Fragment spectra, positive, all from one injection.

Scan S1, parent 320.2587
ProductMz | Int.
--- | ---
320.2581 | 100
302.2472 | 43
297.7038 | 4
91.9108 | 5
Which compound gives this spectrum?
Ion formula C20H34NO2+; adduct and structure open. It comes off at 4.8 min.
Peak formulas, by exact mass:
  320.2581 = C20H34NO2+ precursor
  302.2472 = C20H32NO+ (H2O lost)

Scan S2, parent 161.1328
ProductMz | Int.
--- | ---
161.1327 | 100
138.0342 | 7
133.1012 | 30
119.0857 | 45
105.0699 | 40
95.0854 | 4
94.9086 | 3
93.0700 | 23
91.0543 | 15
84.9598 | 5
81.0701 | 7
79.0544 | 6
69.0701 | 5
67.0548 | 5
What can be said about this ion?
Ion formula C12H17+; adduct and structure open. It comes off at 4.7 min.
Peak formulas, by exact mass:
  161.1327 = C12H17+ precursor
  133.1012 = C10H13+ (C2H4 lost)
  119.0857 = C9H11+ (C3H6 lost)
  105.0699 = C8H9+ (C4H8 lost)
  95.0854 = C7H11+ (C5H6 lost)
  93.0700 = C7H9+ (C5H8 lost)
  91.0543 = C7H7+ (C5H10 lost)
  81.0701 = C6H9+ (C6H8 lost)
  79.0544 = C6H7+ (C6H10 lost)
  69.0701 = C5H9+ (C7H8 lost)
  67.0548 = C5H7+ (C7H10 lost)

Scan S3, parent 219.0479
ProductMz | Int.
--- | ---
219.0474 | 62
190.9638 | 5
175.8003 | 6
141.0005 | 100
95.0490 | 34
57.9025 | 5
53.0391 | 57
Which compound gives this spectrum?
C12H10O2S, seen as [M+H]+; assigned to Diphenylsulfone, O=S(=O)(c1ccccc1)c1ccccc1. Likely class: Benzene and substituted derivatives. It comes off at 4.7 min.
Structure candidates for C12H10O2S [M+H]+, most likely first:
  0.97 Diphenylsulfone, O=S(=O)(c1ccccc1)c1ccccc1
  0.03 none of these
Peak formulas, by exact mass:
  219.0474 = C12H11O2S+ precursor
  141.0005 = C6H5O2S+ from *S(=O)(=O)c1ccccc1
  95.0490 = C6H7O+
  53.0391 = C4H5+

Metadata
Organism: Homo sapiens
Acquired on: Q Exactive
Run details: extract: methanol-water (4:1); sampling clock time: 5:20; time: Visit2; material: blood plasma; clinical group: sleep deprivation; method: C18 positive mode Q Exactive
Project: ONR Primary - Human-Plasma
